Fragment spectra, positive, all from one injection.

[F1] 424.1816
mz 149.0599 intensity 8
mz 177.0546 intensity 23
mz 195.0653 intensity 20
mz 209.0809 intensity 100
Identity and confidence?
Likely formula C17H26O11 ([M+NH4]+, ion C17H30NO11+). Estimated probability 0.99. It comes off at 2.8 min.
Ranked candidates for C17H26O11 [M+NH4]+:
Ipolamiide, COC(=O)C1=COC(OC2OC(CO)C(O)C(O)C2O)C2C(C)(O)CCC12O (0.29)
5,9-epi-penstemoside, COC(=O)C1=COC(OC2OC(CO)C(O)C(O)C2O)C2C(C)CC(O)C12O (0.06)
Shanzhiside methyl ester, COC(=O)C1=COC(OC2OC(CO)C(O)C(O)C2O)C2C1C(O)CC2(C)O (0.06)
not listed (0.59)
Peak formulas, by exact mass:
149.0599 C9H9O2+
177.0546 C10H9O3+
195.0653 C10H11O4+
209.0809 C11H13O4+

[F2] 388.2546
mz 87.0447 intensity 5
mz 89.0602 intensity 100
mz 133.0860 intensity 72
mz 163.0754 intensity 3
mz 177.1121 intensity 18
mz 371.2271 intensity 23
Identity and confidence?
Octaethylene glycol, OCCOCCOCCOCCOCCOCCOCCOCCO; C16H34O9, [M+NH4]+. No standard was run. Estimated probability 0.90. It comes off at 2.9 min.
Ranked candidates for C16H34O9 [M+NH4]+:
Octaethylene glycol, OCCOCCOCCOCCOCCOCCOCCOCCO (0.90)
not listed (0.10)
Peak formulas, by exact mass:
87.0447 C4H7O2+
89.0602 C4H9O2+
133.0860 C6H13O3+
177.1121 C8H17O4+
371.2271 C16H35O9+

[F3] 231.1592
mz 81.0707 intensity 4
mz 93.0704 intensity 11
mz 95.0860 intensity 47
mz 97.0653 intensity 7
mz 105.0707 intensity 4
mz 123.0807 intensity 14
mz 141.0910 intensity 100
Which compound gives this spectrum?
Likely formula C12H22O4 ([M+H]+, ion C12H23O4+). Estimated probability 0.98. It comes off at 3.5 min.
Peak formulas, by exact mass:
93.0704 C7H9+
95.0860 C7H11+
97.0653 C6H9O+
123.0807 C8H11O+
141.0910 C8H13O2+

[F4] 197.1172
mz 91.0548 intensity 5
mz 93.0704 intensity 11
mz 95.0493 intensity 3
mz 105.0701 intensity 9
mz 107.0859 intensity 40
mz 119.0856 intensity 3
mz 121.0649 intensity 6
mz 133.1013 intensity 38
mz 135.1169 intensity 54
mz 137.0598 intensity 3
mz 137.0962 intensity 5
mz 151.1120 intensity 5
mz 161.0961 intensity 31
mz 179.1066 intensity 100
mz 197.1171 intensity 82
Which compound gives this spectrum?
Neutral formula C11H16O3 ([M+H]+); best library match Loliolide, SMILES CC1(C)CC(O)CC2(C)OC(=O)C=C12. It comes off at 3.6 min.
Peak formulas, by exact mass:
91.0548 C7H7+
93.0704 C7H9+
95.0493 C6H7O+
105.0701 C8H9+
107.0859 C8H11+
119.0856 C9H11+
121.0649 C8H9O+
133.1013 C10H13+
135.1169 C10H15+
137.0598 C8H9O2+
137.0962 C9H13O+
151.1120 C10H15O+
161.0961 C11H13O+
179.1066 C11H15O2+
197.1171 C11H17O3+ precursor

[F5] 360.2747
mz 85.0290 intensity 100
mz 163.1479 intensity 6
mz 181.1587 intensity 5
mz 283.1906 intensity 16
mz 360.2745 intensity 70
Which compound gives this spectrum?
Lipid: CAR 12:0;O (C19H37NO5, [M+H]+). It comes off at 3.7 min.
Peak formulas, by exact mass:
85.0290 C4H5O2+
163.1479 C12H19+
181.1587 C12H21O+
283.1906 C16H27O4+
360.2745 C19H38NO5+ precursor

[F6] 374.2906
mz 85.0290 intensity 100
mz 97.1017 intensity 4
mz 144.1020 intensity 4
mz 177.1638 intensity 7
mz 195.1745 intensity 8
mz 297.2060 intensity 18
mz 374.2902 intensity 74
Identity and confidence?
CAR 13:0;O, C20H39NO5, [M+H]+; acylcarnitine by its class-specific fragments. The places of the oxygens and of any double bond are not determined. It comes off at 3.8 min.
Peak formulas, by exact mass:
85.0290 C4H5O2+
97.1017 C7H13+
177.1638 C13H21+
195.1745 C13H23O+
297.2060 C17H29O4+
374.2902 C20H40NO5+ precursor

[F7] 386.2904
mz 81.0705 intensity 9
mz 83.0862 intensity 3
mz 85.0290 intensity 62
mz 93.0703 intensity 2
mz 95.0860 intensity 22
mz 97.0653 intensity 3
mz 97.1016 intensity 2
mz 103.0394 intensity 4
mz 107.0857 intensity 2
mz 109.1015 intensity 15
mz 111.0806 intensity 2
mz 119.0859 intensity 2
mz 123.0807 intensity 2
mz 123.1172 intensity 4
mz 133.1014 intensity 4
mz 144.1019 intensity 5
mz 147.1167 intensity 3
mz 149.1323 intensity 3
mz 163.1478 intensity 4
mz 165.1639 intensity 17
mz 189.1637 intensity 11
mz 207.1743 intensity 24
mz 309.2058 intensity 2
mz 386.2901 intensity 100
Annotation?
Lipid: CAR 14:1;O (C21H39NO5, [M+H]+). It comes off at 3.8 min.
Peak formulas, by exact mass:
81.0705 C6H9+
83.0862 C6H11+
85.0290 C4H5O2+
95.0860 C7H11+
97.0653 C6H9O+
103.0394 C4H7O3+
109.1015 C8H13+
123.1172 C9H15+
133.1014 C10H13+
144.1019 C7H14NO2+
147.1167 C11H15+
149.1323 C11H17+
163.1478 C12H19+
165.1639 C12H21+
189.1637 C14H21+
207.1743 C14H23O+
386.2901 C21H40NO5+ precursor

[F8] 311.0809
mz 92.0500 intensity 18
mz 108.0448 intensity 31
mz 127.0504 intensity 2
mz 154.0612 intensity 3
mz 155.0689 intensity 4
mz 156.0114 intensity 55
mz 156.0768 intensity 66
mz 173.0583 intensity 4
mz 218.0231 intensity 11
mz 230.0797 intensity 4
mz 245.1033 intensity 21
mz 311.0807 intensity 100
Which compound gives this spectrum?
Neutral formula C12H14N4O4S ([M+H]+); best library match Sulfadimethoxine, SMILES COc1cc(NS(=O)(=O)c2ccc(N)cc2)nc(OC)n1. It comes off at 4.1 min.
Peak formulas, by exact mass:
92.0500 C6H6N+
108.0448 C6H6NO+
127.0504 C5H7N2O2+
154.0612 C6H8N3O2+
156.0114 C6H6NO2S+
156.0768 C6H10N3O2+
218.0231 C6H8N3O4S+
245.1033 C12H13N4O2+
311.0807 C12H15N4O4S+ precursor

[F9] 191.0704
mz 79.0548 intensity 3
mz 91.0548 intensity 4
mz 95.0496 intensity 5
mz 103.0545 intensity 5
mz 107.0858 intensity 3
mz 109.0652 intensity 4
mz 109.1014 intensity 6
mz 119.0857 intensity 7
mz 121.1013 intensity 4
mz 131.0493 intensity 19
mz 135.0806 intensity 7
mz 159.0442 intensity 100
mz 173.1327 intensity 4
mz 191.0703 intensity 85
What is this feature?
Ion formula C11H11O3+; adduct and structure open. Estimated probability 1.00. It comes off at 4.1 min.
Peak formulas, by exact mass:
91.0548 C7H7+
95.0496 C6H7O+
103.0545 C8H7+
109.0652 C7H9O+
119.0857 C9H11+
131.0493 C9H7O+
135.0806 C9H11O+
159.0442 C10H7O2+
191.0703 C11H11O3+ precursor

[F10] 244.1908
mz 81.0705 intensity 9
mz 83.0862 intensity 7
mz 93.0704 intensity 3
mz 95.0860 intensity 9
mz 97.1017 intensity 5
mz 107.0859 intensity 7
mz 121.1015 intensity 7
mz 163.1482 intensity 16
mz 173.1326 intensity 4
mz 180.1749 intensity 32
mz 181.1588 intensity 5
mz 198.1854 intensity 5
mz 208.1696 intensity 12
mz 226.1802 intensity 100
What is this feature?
Likely formula C13H25NO3 ([M+H]+, ion C13H26NO3+). Estimated probability 0.99. It comes off at 4.3 min.
Ranked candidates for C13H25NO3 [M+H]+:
13-amino-13-oxotridecanoic acid, NC(=O)CCCCCCCCCCCC(=O)O (in silico) (0.21)
not listed (0.79)
Peak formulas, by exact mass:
81.0705 C6H9+
83.0862 C6H11+
95.0860 C7H11+
97.1017 C7H13+
107.0859 C8H11+
121.1015 C9H13+
163.1482 C12H19+
173.1326 C13H17+
180.1749 C12H22N+
181.1588 C12H21O+
198.1854 C12H24NO+
208.1696 C13H22NO+
226.1802 C13H24NO2+

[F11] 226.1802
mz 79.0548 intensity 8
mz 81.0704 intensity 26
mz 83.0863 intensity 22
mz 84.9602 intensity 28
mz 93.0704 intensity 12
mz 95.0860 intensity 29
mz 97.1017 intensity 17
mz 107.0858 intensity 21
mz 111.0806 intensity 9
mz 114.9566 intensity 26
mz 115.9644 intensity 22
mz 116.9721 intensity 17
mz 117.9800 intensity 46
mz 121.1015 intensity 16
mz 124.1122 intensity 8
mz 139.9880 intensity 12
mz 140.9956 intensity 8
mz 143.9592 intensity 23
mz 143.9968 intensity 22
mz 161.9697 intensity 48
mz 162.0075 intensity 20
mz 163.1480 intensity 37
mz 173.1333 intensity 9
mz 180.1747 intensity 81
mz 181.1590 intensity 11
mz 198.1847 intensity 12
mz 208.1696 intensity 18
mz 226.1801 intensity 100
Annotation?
Ion formula C13H24NO2+; adduct and structure open. Estimated probability 1.00. It comes off at 4.3 min.
Ranked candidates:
13-amino-13-oxotridecanoic acid, NC(=O)CCCCCCCCCCCC(=O)O as [M+H-H2O]+ (in silico) (0.09)
azacyclotetradecane-2,14-dione, O=C1CCCCCCCCCCCC(=O)N1 as [M+H]+ (0.05)
not listed (0.86)
Peak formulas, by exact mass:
79.0548 C6H7+
81.0704 C6H9+
83.0863 C6H11+
93.0704 C7H9+
95.0860 C7H11+
97.1017 C7H13+
107.0858 C8H11+
111.0806 C7H11O+
121.1015 C9H13+
124.1122 C8H14N+
163.1480 C12H19+
173.1333 C13H17+
180.1747 C12H22N+
181.1590 C12H21O+
198.1847 C12H24NO+
208.1696 C13H22NO+
226.1801 C13H24NO2+ precursor

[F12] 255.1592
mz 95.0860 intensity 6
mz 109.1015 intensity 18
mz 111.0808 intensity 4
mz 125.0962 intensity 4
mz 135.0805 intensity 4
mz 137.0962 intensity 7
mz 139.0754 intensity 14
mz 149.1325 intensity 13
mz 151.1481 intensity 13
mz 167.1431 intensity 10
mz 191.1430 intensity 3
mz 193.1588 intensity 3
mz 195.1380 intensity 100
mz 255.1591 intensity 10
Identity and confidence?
Ion formula C14H23O4+; adduct and structure open. Estimated probability 0.99. It comes off at 4.8 min.
Peak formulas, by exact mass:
95.0860 C7H11+
109.1015 C8H13+
125.0962 C8H13O+
137.0962 C9H13O+
139.0754 C8H11O2+
149.1325 C11H17+
151.1481 C11H19+
167.1431 C11H19O+
195.1380 C12H19O2+
255.1591 C14H23O4+ precursor

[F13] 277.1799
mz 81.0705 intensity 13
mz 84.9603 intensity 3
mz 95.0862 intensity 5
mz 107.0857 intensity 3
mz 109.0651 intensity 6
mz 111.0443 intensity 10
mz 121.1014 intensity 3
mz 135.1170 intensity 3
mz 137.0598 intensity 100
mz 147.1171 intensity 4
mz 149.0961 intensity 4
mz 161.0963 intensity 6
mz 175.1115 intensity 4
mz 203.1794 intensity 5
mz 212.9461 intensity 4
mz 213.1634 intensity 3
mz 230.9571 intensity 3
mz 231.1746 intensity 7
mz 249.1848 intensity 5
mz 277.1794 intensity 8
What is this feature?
Ion formula C17H25O3+; adduct and structure open. Estimated probability 1.00. It comes off at 4.9 min.
Peak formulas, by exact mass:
81.0705 C6H9+
95.0862 C7H11+
109.0651 C7H9O+
111.0443 C6H7O2+
137.0598 C8H9O2+
149.0961 C10H13O+
161.0963 C11H13O+
175.1115 C12H15O+
203.1794 C15H23+
231.1746 C16H23O+
249.1848 C16H25O2+
277.1794 C17H25O3+ precursor

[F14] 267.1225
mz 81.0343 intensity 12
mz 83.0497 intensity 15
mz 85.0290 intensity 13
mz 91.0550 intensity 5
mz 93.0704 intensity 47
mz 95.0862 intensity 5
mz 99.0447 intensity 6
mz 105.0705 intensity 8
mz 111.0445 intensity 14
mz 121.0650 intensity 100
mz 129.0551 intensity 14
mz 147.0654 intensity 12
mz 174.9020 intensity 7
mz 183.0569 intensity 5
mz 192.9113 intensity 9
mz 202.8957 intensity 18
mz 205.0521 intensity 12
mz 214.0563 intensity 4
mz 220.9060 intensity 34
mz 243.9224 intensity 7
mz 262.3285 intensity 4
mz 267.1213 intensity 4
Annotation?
Ion formula C14H19O5+; adduct and structure open. Estimated probability 0.99. It comes off at 4.9 min.
Peak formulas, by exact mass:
81.0343 C5H5O+
83.0497 C5H7O+
85.0290 C4H5O2+
91.0550 C7H7+
93.0704 C7H9+
95.0862 C7H11+
99.0447 C5H7O2+
105.0705 C8H9+
111.0445 C6H7O2+
121.0650 C8H9O+
129.0551 C6H9O3+
147.0654 C6H11O4+
267.1213 C14H19O5+ precursor

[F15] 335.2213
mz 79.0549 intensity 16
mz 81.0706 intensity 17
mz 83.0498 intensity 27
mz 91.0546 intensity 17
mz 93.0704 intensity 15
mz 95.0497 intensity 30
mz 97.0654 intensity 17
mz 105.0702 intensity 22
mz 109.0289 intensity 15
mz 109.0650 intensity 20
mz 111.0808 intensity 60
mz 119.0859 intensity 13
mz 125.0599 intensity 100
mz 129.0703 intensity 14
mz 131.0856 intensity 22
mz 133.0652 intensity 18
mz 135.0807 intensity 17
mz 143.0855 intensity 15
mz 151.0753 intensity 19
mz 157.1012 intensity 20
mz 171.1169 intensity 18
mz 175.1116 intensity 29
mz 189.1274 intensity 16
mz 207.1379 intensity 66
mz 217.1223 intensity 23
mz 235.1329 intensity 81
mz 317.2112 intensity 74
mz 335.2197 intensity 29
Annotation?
Ion formula C20H31O4+; adduct and structure open. Estimated probability 1.00. It comes off at 5.2 min.
Peak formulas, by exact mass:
79.0549 C6H7+
81.0706 C6H9+
83.0498 C5H7O+
91.0546 C7H7+
93.0704 C7H9+
95.0497 C6H7O+
97.0654 C6H9O+
105.0702 C8H9+
109.0289 C6H5O2+
109.0650 C7H9O+
111.0808 C7H11O+
119.0859 C9H11+
125.0599 C7H9O2+
129.0703 C10H9+
131.0856 C10H11+
133.0652 C9H9O+
135.0807 C9H11O+
143.0855 C11H11+
151.0753 C9H11O2+
157.1012 C12H13+
171.1169 C13H15+
175.1116 C12H15O+
189.1274 C13H17O+
207.1379 C13H19O2+
217.1223 C14H17O2+
235.1329 C14H19O3+
317.2112 C20H29O3+
335.2197 C20H31O4+ precursor

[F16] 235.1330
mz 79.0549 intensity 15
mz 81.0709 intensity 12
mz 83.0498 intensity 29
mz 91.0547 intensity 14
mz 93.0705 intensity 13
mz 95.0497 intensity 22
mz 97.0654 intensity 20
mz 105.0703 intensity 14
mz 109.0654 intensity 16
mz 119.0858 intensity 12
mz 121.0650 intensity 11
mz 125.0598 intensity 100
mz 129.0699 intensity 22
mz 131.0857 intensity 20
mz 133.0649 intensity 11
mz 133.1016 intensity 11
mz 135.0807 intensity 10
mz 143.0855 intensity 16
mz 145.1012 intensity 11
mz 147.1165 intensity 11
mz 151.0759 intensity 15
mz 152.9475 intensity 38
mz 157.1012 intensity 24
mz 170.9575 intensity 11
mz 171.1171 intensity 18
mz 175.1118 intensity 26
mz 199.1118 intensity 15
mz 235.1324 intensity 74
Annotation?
Ion formula C14H19O3+; adduct and structure open. Estimated probability 1.00. Co-elutes with F15, which gives this ion as a fragment: possibly formed in the source. It comes off at 5.2 min.
Peak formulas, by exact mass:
79.0549 C6H7+
81.0709 C6H9+
83.0498 C5H7O+
91.0547 C7H7+
93.0705 C7H9+
95.0497 C6H7O+
97.0654 C6H9O+
105.0703 C8H9+
109.0654 C7H9O+
119.0858 C9H11+
121.0650 C8H9O+
125.0598 C7H9O2+
129.0699 C10H9+
131.0857 C10H11+
133.0649 C9H9O+
133.1016 C10H13+
135.0807 C9H11O+
143.0855 C11H11+
145.1012 C11H13+
147.1165 C11H15+
151.0759 C9H11O2+
157.1012 C12H13+
171.1171 C13H15+
175.1118 C12H15O+
199.1118 C14H15O+
235.1324 C14H19O3+ precursor

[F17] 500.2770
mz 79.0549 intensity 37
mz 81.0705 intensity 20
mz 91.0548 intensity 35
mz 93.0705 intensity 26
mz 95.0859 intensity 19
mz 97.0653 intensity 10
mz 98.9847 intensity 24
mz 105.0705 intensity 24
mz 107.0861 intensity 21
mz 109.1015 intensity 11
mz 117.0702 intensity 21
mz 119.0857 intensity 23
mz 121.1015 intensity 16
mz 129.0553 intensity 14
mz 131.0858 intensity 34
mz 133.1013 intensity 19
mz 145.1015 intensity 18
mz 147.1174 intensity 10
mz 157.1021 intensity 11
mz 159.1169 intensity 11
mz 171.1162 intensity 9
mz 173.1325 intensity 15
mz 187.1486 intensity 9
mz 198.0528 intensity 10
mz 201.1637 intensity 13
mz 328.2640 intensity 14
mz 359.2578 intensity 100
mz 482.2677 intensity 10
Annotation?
Level 3: LPE 20:5 | C25H42NO7P | [M+H]+. It comes off at 5.2 min.
Peak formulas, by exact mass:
79.0549 C6H7+
81.0705 C6H9+
91.0548 C7H7+
93.0705 C7H9+
95.0859 C7H11+
97.0653 C6H9O+
98.9847 H4O4P+
105.0705 C8H9+
107.0861 C8H11+
109.1015 C8H13+
117.0702 C9H9+
119.0857 C9H11+
121.1015 C9H13+
129.0553 C6H9O3+
131.0858 C10H11+
133.1013 C10H13+
145.1015 C11H13+
147.1174 C11H15+
157.1021 C12H13+
159.1169 C12H15+
173.1325 C13H17+
187.1486 C14H19+
198.0528 C5H13NO5P+
201.1637 C15H21+
328.2640 C22H34NO+
359.2578 C23H35O3+
482.2677 C25H41NO6P+

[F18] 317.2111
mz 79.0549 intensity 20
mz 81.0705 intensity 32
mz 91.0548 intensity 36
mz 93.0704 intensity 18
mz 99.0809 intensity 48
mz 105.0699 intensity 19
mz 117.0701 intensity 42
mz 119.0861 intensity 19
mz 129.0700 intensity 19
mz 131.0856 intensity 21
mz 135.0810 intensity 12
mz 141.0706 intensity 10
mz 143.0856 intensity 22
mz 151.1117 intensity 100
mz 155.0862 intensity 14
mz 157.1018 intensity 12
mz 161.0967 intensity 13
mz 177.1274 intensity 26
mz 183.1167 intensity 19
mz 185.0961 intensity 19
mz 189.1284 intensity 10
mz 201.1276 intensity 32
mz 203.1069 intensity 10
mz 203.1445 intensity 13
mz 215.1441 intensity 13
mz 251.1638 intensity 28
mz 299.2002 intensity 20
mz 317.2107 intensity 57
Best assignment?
Ion formula C20H29O3+; adduct and structure open. Estimated probability 1.00. It comes off at 5.2 min.
Peak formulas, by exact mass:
79.0549 C6H7+
81.0705 C6H9+
91.0548 C7H7+
93.0704 C7H9+
99.0809 C6H11O+
105.0699 C8H9+
117.0701 C9H9+
119.0861 C9H11+
129.0700 C10H9+
131.0856 C10H11+
135.0810 C9H11O+
141.0706 C11H9+
143.0856 C11H11+
151.1117 C10H15O+
155.0862 C12H11+
157.1018 C12H13+
161.0967 C11H13O+
177.1274 C12H17O+
183.1167 C14H15+
185.0961 C13H13O+
189.1284 C13H17O+
201.1276 C14H17O+
203.1069 C13H15O2+
203.1445 C14H19O+
215.1441 C15H19O+
251.1638 C15H23O3+
299.2002 C20H27O2+
317.2107 C20H29O3+ precursor

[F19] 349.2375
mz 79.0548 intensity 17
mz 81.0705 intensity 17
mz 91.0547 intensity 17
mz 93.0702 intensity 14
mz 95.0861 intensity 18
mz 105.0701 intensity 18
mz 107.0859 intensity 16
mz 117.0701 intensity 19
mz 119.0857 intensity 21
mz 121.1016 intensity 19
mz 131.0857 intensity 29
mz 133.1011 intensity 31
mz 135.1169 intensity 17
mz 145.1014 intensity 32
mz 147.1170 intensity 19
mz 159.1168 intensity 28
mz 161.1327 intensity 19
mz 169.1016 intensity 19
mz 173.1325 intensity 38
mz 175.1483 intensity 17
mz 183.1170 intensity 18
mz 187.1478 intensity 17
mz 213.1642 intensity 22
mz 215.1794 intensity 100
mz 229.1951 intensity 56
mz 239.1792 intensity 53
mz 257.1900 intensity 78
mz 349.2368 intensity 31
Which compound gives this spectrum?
Ion formula C21H33O4+; adduct and structure open. Estimated probability 1.00. It comes off at 5.3 min.
Peak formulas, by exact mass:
79.0548 C6H7+
81.0705 C6H9+
91.0547 C7H7+
93.0702 C7H9+
95.0861 C7H11+
105.0701 C8H9+
107.0859 C8H11+
117.0701 C9H9+
119.0857 C9H11+
121.1016 C9H13+
131.0857 C10H11+
133.1011 C10H13+
135.1169 C10H15+
145.1014 C11H13+
147.1170 C11H15+
159.1168 C12H15+
161.1327 C12H17+
169.1016 C13H13+
173.1325 C13H17+
175.1483 C13H19+
183.1170 C14H15+
187.1478 C14H19+
213.1642 C16H21+
215.1794 C16H23+
229.1951 C17H25+
239.1792 C18H23+
257.1900 C18H25O+
349.2368 C21H33O4+ precursor

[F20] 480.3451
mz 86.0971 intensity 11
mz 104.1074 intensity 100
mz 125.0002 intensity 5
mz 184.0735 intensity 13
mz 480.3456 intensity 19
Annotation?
Ion formula C24H51NO6P+; adduct and structure open. Class: Glycerophospholipids. Estimated probability 1.00. It comes off at 5.4 min.
Peak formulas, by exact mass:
86.0971 C5H12N+
104.1074 C5H14NO+
125.0002 C2H6O4P+
184.0735 C5H15NO4P+
480.3456 C24H51NO6P+ precursor

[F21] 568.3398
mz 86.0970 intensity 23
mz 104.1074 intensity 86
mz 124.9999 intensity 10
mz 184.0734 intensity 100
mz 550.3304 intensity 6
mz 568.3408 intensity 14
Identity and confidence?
Level 3: LPC 22:6 | C30H50NO7P | [M+H]+. The chain is known only by its carbons and double bonds. It comes off at 5.5 min.
Peak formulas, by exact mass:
86.0970 C5H12N+
104.1074 C5H14NO+
124.9999 C2H6O4P+
184.0734 C5H15NO4P+
550.3304 C30H49NO6P+
568.3408 C30H51NO7P+ precursor

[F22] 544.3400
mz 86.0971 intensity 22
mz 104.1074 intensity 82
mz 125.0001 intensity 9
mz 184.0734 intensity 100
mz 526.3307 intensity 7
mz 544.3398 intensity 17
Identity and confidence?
Fragments are those of a lysophosphatidylcholine. Mass fits LPC 20:4, C28H50NO7P, as [M+H]+. It comes off at 5.6 min.
Peak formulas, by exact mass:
86.0971 C5H12N+
104.1074 C5H14NO+
125.0001 C2H6O4P+
184.0734 C5H15NO4P+
526.3307 C28H49NO6P+
544.3398 C28H51NO7P+ precursor

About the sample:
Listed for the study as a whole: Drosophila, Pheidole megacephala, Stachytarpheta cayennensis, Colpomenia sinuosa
Instrument: Q Exactive
Preparation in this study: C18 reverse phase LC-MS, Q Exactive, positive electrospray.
Sample metadata: material: insect; latitude and longitude as deposited: 21.64 N, 158.07 W; method: C18 reverse phase, positive mode, Q Exactive; extract: methanol-water (4:1)
Project: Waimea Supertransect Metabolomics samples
